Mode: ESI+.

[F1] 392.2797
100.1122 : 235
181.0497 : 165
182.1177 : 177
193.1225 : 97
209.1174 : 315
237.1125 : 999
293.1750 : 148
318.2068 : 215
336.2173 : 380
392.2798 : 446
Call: C23H38NO4+; most likely C23H37NO4 as [M+H]+. No structure assigned. RT = 622 s.
Assigned peaks: m/z 392.2798 C23H38NO4+ precursor; m/z 336.2173 C19H30NO4+ loss of C4H8; m/z 318.2068 C19H28NO3+ loss of C4H10O; m/z 293.1750 C17H25O4+ loss of C6H13N; m/z 237.1125 C13H17O4+; m/z 209.1174 C12H17O3+; m/z 193.1225 C12H17O2+; m/z 182.1177 C10H16NO2+; m/z 181.0497 C9H9O4+; m/z 100.1122 C6H14N+

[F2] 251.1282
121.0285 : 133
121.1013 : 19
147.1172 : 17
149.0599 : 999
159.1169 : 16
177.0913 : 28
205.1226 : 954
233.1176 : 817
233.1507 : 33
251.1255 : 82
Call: C14H19O4+; most likely C14H18O4 as [M+H]+. No structure assigned. Likely class: Organooxygen compounds. RT = 497 s.
Assigned peaks: m/z 251.1255 C14H19O4+ precursor; m/z 233.1176 C14H17O3+ loss of H2O; m/z 205.1226 C13H17O2+ loss of CH2O2; m/z 149.0599 C9H9O2+; m/z 121.0285 C7H5O2+
Chance of each structure for C14H18O4 [M+H]+: 5-(4-ethoxyphenyl)-3-methyl-5-oxopentanoic acid, CCOc1ccc(C(=O)CC(C)CC(=O)O)cc1, p=22%; 6-(4-ethoxyphenyl)-6-oxohexanoic acid, CCOc1ccc(C(=O)CCCCC(=O)O)cc1, p=17%; not listed, p=61%

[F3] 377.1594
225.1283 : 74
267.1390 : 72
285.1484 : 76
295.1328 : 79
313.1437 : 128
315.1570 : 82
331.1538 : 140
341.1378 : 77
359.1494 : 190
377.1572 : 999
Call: Unknown. RT = 369 s

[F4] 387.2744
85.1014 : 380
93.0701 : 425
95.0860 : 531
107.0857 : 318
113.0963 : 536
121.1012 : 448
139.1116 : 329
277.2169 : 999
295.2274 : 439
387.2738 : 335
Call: Ion formula C21H39O6+; adduct and structure open. RT = 466 s.
Assigned peaks: m/z 387.2738 C21H39O6+ precursor; m/z 295.2274 C18H31O3+ loss of C3H8O3; m/z 277.2169 C18H29O2+; m/z 139.1116 C9H15O+; m/z 121.1012 C9H13+; m/z 113.0963 C7H13O+; m/z 107.0857 C8H11+; m/z 95.0860 C7H11+; m/z 93.0701 C7H9+; m/z 85.1014 C6H13+

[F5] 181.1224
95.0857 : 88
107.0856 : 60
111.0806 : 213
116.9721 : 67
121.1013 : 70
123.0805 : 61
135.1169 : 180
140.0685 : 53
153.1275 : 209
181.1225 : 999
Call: Ion formula C11H17O2+; adduct and structure open. RT = 576 s.
Assigned peaks: m/z 181.1225 C11H17O2+ precursor; m/z 153.1275 C10H17O+ loss of CO; m/z 135.1169 C10H15+ loss of CH2O2; m/z 123.0805 C8H11O+ loss of C3H6O; m/z 121.1013 C9H13+ loss of C2H4O2; m/z 111.0806 C7H11O+ loss of C4H6O; m/z 107.0856 C8H11+ loss of C3H6O2; m/z 95.0857 C7H11+ loss of C4H6O2

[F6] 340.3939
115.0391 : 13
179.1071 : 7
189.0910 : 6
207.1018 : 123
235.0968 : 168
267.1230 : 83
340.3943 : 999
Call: No confident match or formula. RT = 621 s

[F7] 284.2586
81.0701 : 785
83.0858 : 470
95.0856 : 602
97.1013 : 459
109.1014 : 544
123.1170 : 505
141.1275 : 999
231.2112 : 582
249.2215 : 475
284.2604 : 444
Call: Ion formula C17H34NO2+; adduct and structure open. RT = 623 s.
Assigned peaks: m/z 284.2604 C17H34NO2+ precursor; m/z 249.2215 C17H29O+ loss of H2O + NH3; m/z 231.2112 C17H27+ loss of 2 H2O + NH3; m/z 141.1275 C9H17O+; m/z 123.1170 C9H15+; m/z 109.1014 C8H13+; m/z 97.1013 C7H13+; m/z 95.0856 C7H11+; m/z 83.0858 C6H11+; m/z 81.0701 C6H9+

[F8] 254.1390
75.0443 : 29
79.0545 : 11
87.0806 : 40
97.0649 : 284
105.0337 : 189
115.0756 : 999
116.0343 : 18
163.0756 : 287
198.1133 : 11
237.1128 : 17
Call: Ion formula C13H20NO4+; adduct and structure open. RT = 492 s.
Assigned peaks: m/z 163.0756 C10H11O2+ loss of C3H9NO2; m/z 115.0756 C6H11O2+; m/z 105.0337 C7H5O+; m/z 97.0649 C6H9O+; m/z 87.0806 C5H11O+

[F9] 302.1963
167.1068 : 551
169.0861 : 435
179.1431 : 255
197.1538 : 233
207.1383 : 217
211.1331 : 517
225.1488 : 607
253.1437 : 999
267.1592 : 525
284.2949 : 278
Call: Ion formula C15H28NO5+; adduct and structure open. RT = 606 s.
Assigned peaks: m/z 267.1592 C15H23O4+ loss of H2O + NH3; m/z 253.1437 C14H21O4+ loss of CH7NO; m/z 225.1488 C13H21O3+ loss of C2H7NO2; m/z 211.1331 C12H19O3+ loss of C3H9NO2; m/z 207.1383 C13H19O2+ loss of C2H9NO3; m/z 197.1538 C12H21O2+; m/z 179.1431 C12H19O+; m/z 169.0861 C9H13O3+; m/z 167.1068 C10H15O2+

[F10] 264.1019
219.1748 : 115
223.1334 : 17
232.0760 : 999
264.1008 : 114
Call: C17H14NO2+; most likely C17H13NO2 as [M+H]+. No structure assigned. RT = 450 s.
Assigned peaks: m/z 264.1008 C17H14NO2+ precursor; m/z 232.0760 C16H10NO+ loss of CH4O
Chance of each structure for C17H13NO2 [M+H]+: methyl 2-cyano-3,3-diphenylprop-2-enoate, COC(=O)C(C#N)=C(c1ccccc1)c1ccccc1, p=21%; not listed, p=79%

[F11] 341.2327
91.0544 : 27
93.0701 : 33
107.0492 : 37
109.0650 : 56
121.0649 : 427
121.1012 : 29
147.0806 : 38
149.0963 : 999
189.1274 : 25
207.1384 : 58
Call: Best ion formula, uncertain: C19H33O5+. RT = 593 s.
Assigned peaks: m/z 207.1384 C13H19O2+; m/z 149.0963 C10H13O+; m/z 121.0649 C8H9O+; m/z 109.0650 C7H9O+

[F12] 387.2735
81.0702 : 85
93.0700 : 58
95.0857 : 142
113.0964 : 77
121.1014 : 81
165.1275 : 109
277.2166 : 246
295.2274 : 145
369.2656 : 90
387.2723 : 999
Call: C21H39O6+; most likely C21H38O6 as [M+H]+. No structure assigned. RT = 591 s.
Assigned peaks: m/z 387.2723 C21H39O6+ precursor; m/z 295.2274 C18H31O3+ loss of C3H8O3; m/z 277.2166 C18H29O2+; m/z 165.1275 C11H17O+; m/z 121.1014 C9H13+; m/z 113.0964 C7H13O+; m/z 95.0857 C7H11+; m/z 93.0700 C7H9+; m/z 81.0702 C6H9+

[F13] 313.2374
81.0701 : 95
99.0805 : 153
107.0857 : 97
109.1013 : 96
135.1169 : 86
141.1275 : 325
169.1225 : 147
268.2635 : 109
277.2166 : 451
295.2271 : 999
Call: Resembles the [M+H]+ spectrum of FA 18:2;O (m/z 297.2424); the precursor differs by +O. So [M+H]+ of C18H32O4. Reads as an extra oxygen (hydroxylated or oxidized form). The scaffold is a hypothesis. RT = 599 s.
Assigned peaks: m/z 295.2271 C18H31O3+ loss of H2O; m/z 277.2166 C18H29O2+ loss of 2 H2O; m/z 169.1225 C10H17O2+; m/z 135.1169 C10H15+; m/z 109.1013 C8H13+; m/z 107.0857 C8H11+; m/z 99.0805 C6H11O+; m/z 81.0701 C6H9+

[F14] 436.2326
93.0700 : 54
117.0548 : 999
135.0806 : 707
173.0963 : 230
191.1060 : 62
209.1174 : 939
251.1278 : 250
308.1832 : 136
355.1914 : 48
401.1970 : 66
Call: C23H34NO7+; most likely C23H30O7 as [M+NH4]+. No structure assigned. Likely class: Benzene and substituted derivatives. RT = 483 s.
Assigned peaks: m/z 401.1970 C23H29O6+ loss of H2O + NH3; m/z 355.1914 C22H27O4+ loss of CH7NO3; m/z 251.1278 C14H19O4+; m/z 209.1174 C12H17O3+; m/z 191.1060 C12H15O2+; m/z 173.0963 C12H13O+; m/z 135.0806 C9H11O+; m/z 117.0548 C5H9O3+; m/z 93.0700 C7H9+
Chance of each structure for C23H30O7 [M+NH4]+: CC(=O)OCC(O)COc1ccc(C(C)(C)c2ccc(OCC(O)CO)cc2)cc1 (in silico), p=20%; CC(=O)OC(CO)COc1ccc(C(C)(C)c2ccc(OCC(O)CO)cc2)cc1 (in silico), p=4%; not listed, p=76%

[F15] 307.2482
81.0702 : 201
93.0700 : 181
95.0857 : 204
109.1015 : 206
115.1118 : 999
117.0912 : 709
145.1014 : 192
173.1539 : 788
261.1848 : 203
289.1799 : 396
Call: C16H35O5+; most likely C16H34O5 as [M+H]+. No structure assigned. RT = 558 s.
Assigned peaks: m/z 173.1539 C10H21O2+; m/z 145.1014 C11H13+; m/z 117.0912 C6H13O2+; m/z 115.1118 C7H15O+; m/z 109.1015 C8H13+; m/z 95.0857 C7H11+; m/z 93.0700 C7H9+; m/z 81.0702 C6H9+
Chance of each structure for C16H34O5 [M+H]+: CCCCOCC(C)OCC(C)OCC(C)OCC(C)O, p=9%; 2-[2-[2-(2-butoxypropoxy)propoxy]propoxy]propan-1-ol, CCCCOC(C)COC(C)COC(C)COC(C)CO, p=3%; not listed, p=88%

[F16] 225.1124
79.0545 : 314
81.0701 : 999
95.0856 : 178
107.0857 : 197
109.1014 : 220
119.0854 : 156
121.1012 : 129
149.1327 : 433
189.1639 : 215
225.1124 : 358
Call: C12H17O4+; most likely C12H16O4 as [M+H]+. No structure assigned. RT = 583 s.
Assigned peaks: m/z 225.1124 C12H17O4+ precursor; m/z 121.1012 C9H13+; m/z 119.0854 C9H11+; m/z 109.1014 C8H13+; m/z 107.0857 C8H11+; m/z 95.0856 C7H11+; m/z 81.0701 C6H9+; m/z 79.0545 C6H7+

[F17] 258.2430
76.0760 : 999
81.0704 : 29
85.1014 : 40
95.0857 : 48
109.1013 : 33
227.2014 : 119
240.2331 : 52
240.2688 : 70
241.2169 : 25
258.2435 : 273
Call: C15H31NO2, seen as [M+H]+. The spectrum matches Lauric isopropanolamide, CCCCCCCCCCCC(=O)NCC(C)O (MSI level 2). Chain, branch and double-bond positions are not determined. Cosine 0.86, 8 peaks. RT = 620 s.
Assigned peaks: m/z 258.2435 C15H32NO2+ precursor; m/z 241.2169 C15H29O2+ loss of NH3; m/z 240.2331 C15H30NO+ loss of H2O; m/z 109.1013 C8H13+; m/z 95.0857 C7H11+; m/z 85.1014 C6H13+; m/z 81.0704 C6H9+; m/z 76.0760 C3H10NO+

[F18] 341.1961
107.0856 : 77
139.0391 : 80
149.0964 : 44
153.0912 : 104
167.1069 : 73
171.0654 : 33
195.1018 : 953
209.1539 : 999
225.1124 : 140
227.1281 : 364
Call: Ion formula C18H29O6+; adduct and structure open. RT = 579 s.
Assigned peaks: m/z 227.1281 C12H19O4+; m/z 225.1124 C12H17O4+; m/z 209.1539 C13H21O2+; m/z 195.1018 C11H15O3+; m/z 167.1069 C10H15O2+; m/z 153.0912 C9H13O2+; m/z 149.0964 C10H13O+; m/z 139.0391 C7H7O3+; m/z 107.0856 C8H11+

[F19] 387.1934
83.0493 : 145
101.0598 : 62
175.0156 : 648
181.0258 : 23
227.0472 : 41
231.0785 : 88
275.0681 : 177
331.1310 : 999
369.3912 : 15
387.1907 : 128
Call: Unassigned. RT = 582 s

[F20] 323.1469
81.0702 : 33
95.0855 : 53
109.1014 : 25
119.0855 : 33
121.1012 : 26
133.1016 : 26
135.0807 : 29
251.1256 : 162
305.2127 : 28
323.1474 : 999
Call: Ion formula C15H24NaO6+; adduct and structure open. RT = 583 s.
Assigned peaks: m/z 323.1474 C15H24NaO6+ precursor; m/z 251.1256 C12H20NaO4+ loss of C3H4O2; m/z 135.0807 C9H11O+; m/z 133.1016 C10H13+; m/z 121.1012 C9H13+; m/z 119.0855 C9H11+; m/z 109.1014 C8H13+; m/z 95.0855 C7H11+; m/z 81.0702 C6H9+

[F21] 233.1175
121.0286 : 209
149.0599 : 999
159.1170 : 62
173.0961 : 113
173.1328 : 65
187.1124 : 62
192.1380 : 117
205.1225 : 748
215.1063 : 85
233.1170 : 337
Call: Ion formula C14H17O3+; adduct and structure open. RT = 491 s.
Assigned peaks: m/z 233.1170 C14H17O3+ precursor; m/z 215.1063 C14H15O2+ loss of H2O; m/z 205.1225 C13H17O2+ loss of CO; m/z 187.1124 C13H15O+ loss of CH2O2; m/z 173.0961 C12H13O+ loss of C2H4O2; m/z 159.1170 C12H15+ loss of C2H2O3; m/z 149.0599 C9H9O2+ loss of C5H8O; m/z 121.0286 C7H5O2+

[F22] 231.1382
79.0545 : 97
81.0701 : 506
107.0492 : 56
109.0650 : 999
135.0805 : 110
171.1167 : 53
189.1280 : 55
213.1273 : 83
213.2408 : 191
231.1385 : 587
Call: Ion formula C15H19O2+; adduct and structure open. RT = 576 s.
Assigned peaks: m/z 231.1385 C15H19O2+ precursor; m/z 213.1273 C15H17O+ loss of H2O; m/z 189.1280 C13H17O+ loss of C2H2O; m/z 171.1167 C13H15+ loss of C2H4O2; m/z 135.0805 C9H11O+ loss of C6H8O; m/z 109.0650 C7H9O+; m/z 107.0492 C7H7O+; m/z 81.0701 C6H9+; m/z 79.0545 C6H7+

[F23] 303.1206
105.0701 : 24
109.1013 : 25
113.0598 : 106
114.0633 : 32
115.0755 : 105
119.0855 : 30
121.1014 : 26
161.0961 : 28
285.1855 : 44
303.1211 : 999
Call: C15H20NaO5+; most likely C15H20O5 as [M+Na]+. No structure assigned. RT = 579 s.
Assigned peaks: m/z 303.1211 C15H20NaO5+ precursor; m/z 161.0961 C11H13O+; m/z 121.1014 C9H13+; m/z 119.0855 C9H11+; m/z 115.0755 C6H11O2+; m/z 113.0598 C6H9O2+; m/z 109.1013 C8H13+; m/z 105.0701 C8H9+

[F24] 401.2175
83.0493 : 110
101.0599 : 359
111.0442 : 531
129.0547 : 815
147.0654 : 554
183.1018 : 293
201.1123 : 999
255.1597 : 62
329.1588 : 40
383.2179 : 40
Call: Ion formula C20H33O8+; adduct and structure open. RT = 582 s.
Assigned peaks: m/z 255.1597 C14H23O4+; m/z 201.1123 C10H17O4+; m/z 183.1018 C10H15O3+; m/z 147.0654 C6H11O4+; m/z 129.0547 C6H9O3+; m/z 111.0442 C6H7O2+; m/z 101.0599 C5H9O2+; m/z 83.0493 C5H7O+

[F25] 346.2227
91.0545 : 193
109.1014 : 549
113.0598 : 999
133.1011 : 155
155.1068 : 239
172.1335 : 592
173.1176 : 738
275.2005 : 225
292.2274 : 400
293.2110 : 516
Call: Ion formula C17H32NO6+; adduct and structure open. This ion alone may not settle the call. RT = 569 s.
Assigned peaks: m/z 173.1176 C9H17O3+; m/z 172.1335 C9H18NO2+; m/z 155.1068 C9H15O2+; m/z 133.1011 C10H13+; m/z 113.0598 C6H9O2+; m/z 109.1014 C8H13+; m/z 91.0545 C7H7+

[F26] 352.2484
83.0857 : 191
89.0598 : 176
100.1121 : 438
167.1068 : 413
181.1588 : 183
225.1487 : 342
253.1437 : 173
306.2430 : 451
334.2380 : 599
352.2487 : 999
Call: Ion formula C20H34NO4+; adduct and structure open. RT = 628 s.
Assigned peaks: m/z 352.2487 C20H34NO4+ precursor; m/z 334.2380 C20H32NO3+ loss of H2O; m/z 306.2430 C19H32NO2+ loss of CH2O2; m/z 253.1437 C14H21O4+ loss of C6H13N; m/z 225.1487 C13H21O3+; m/z 181.1588 C12H21O+; m/z 167.1068 C10H15O2+; m/z 100.1121 C6H14N+; m/z 83.0857 C6H11+

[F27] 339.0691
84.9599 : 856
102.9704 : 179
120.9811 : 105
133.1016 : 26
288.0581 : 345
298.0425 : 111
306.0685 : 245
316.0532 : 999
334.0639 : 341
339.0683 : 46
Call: No confident match or formula. RT = 518 s

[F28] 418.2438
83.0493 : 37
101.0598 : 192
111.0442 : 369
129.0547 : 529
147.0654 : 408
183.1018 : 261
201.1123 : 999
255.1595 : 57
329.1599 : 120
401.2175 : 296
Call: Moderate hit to (AA-BD)2 cylic, C1CCOC(=O)CCCCC(=O)OCCCCOC(=O)CCCCC(=O)OC1; C20H32O8 as [M+NH4]+. The formula is firmer than the structure. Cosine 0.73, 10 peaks. RT = 581 s.
Assigned peaks: m/z 401.2175 C20H33O8+ loss of NH3; m/z 255.1595 C14H23O4+; m/z 201.1123 C10H17O4+; m/z 183.1018 C10H15O3+; m/z 147.0654 C6H11O4+; m/z 129.0547 C6H9O3+; m/z 111.0442 C6H7O2+; m/z 101.0598 C5H9O2+; m/z 83.0493 C5H7O+

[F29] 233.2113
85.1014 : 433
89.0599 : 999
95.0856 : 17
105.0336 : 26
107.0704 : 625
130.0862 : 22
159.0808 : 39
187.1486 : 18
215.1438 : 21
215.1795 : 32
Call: C13H29O3+; most likely C13H28O3 as [M+H]+. No structure assigned. RT = 610 s.
Assigned peaks: m/z 107.0704 C4H11O3+; m/z 85.1014 C6H13+
Chance of each structure for C13H28O3 [M+H]+: 2-(2-nonoxyethoxy)ethanol, CCCCCCCCCOCCOCCO, p=27%; 2-[2-(7-methyloctoxy)ethoxy]ethanol, CC(C)CCCCCCOCCOCCO, p=10%; not listed, p=63%

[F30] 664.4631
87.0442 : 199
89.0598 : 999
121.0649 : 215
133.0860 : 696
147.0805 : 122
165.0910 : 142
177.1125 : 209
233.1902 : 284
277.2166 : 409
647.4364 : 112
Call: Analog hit: Nonoxynol-9 | CCCCCCCCCc1ccc(OCCOCCOCCOCCOCCOCCOCCOCCOCCO)cc1 | [M+NH4]+ | delta +30.0106 | +CH2O. So [M+NH4]+ of C34H62O11. The scaffold is a hypothesis. RT = 629 s.
Assigned peaks: m/z 647.4364 C34H63O11+ loss of NH3; m/z 277.2166 C18H29O2+; m/z 177.1125 C8H17O4+; m/z 165.0910 C10H13O2+; m/z 147.0805 C10H11O+; m/z 133.0860 C6H13O3+; m/z 121.0649 C8H9O+; m/z 89.0598 C4H9O2+; m/z 87.0442 C4H7O2+

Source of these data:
Source given for the study: environmental samples
Instrument: Q Exactive
Preparation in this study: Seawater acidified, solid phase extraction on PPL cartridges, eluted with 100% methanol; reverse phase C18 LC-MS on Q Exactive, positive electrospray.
Extract: solid phase extraction (PPL), methanol
Method: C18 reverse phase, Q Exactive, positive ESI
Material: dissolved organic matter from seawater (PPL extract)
Data set: Lab ETNP 2017 and 2018
MassIVE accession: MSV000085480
